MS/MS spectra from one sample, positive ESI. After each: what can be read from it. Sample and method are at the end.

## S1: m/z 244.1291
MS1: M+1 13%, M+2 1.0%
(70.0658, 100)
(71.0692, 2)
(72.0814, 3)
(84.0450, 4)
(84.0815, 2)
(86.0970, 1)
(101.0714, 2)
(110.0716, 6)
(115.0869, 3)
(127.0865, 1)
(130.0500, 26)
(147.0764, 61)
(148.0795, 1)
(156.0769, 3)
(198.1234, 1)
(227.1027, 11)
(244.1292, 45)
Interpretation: Ion formula C10H18N3O4+; adduct and structure open. RT = 6.5 min CE 35.
Assigned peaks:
70.0658 = C4H8N+
110.0716 = C5H8N3+
130.0500 = C5H8NO3+
147.0764 = C5H11N2O3+ loss of C5H7NO
227.1027 = C10H15N2O4+ loss of NH3
244.1292 = C10H18N3O4+ precursor

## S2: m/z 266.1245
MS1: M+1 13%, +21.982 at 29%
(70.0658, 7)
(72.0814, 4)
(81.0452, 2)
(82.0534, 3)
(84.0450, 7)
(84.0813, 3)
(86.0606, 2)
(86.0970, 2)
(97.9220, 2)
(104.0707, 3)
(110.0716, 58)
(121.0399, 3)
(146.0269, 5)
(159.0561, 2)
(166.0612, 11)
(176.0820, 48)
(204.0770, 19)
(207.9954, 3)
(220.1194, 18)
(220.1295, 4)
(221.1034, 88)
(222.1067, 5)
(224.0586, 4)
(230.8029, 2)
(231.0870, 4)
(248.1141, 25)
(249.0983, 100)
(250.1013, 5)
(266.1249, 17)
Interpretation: Likely formula C11H15N5O3 ([M+H]+, ion C11H16N5O3+). RT = 6.5 min CE 35.
Assigned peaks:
70.0658 = C4H8N+
72.0814 = C4H10N+
84.0450 = C4H6NO+
110.0716 = C5H8N3+
166.0612 = C7H8N3O2+
176.0820 = C9H10N3O+ loss of C2H6N2O2
204.0770 = C10H10N3O2+ loss of CH6N2O
220.1194 = C10H14N5O+ loss of CH2O2
221.1034 = C10H13N4O2+ loss of CH3NO
248.1141 = C11H14N5O2+ loss of H2O
249.0983 = C11H13N4O3+ loss of NH3
266.1249 = C11H16N5O3+ precursor
Candidates, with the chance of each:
NC(=O)CCC1NC(=O)C(Cc2cnc[nH]2)NC1=O as [M+H]+ (in silico): 0.19
glutaminylhistidine, NC(=O)CCC(N)C(=O)NC(Cc1cnc[nH]1)C(=O)O as [M+H-H2O]+: 0.04
not listed: 0.77

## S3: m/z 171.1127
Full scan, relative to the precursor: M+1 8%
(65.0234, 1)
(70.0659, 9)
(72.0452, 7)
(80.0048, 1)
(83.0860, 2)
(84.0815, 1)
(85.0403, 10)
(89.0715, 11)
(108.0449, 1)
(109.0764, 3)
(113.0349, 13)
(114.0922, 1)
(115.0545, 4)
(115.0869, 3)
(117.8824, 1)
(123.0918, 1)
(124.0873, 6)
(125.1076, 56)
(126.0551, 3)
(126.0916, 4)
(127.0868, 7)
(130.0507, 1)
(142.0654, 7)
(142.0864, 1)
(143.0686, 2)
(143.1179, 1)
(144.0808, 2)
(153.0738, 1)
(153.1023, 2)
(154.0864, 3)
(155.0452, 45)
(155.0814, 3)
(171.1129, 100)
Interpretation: Ion formula C8H15N2O2+; adduct and structure open. RT = 6.5 min CE 35.
Assigned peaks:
70.0659 = C4H8N+
72.0452 = C3H6NO+ loss of C5H9NO
85.0403 = C3H5N2O+ loss of C5H10O
89.0715 = C3H9N2O+ loss of C5H6O
109.0764 = C6H9N2+ loss of C2H6O2
113.0349 = C4H5N2O2+ loss of C4H10
115.0869 = C5H11N2O+ loss of C3H4O
125.1076 = C7H13N2+ loss of CH2O2
126.0551 = C6H8NO2+ loss of C2H7N
126.0916 = C7H12NO+ loss of CH3NO
127.0868 = C6H11N2O+ loss of C2H4O
154.0864 = C8H12NO2+ loss of NH3
155.0814 = C7H11N2O2+ loss of CH4
171.1129 = C8H15N2O2+ precursor

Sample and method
Organism: Bacteroides thetaiotaomicron
MS platform: Thermo Q-Exactive HF
Study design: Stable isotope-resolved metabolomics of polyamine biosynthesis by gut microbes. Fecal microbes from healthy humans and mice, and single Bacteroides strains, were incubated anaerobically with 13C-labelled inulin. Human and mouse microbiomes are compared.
Strain: ATCC 29148
Time: 24 h
Method: HILIC-HRMS
Material: microbial cells
Treatment: 13C-labelled inulin tracer
Study: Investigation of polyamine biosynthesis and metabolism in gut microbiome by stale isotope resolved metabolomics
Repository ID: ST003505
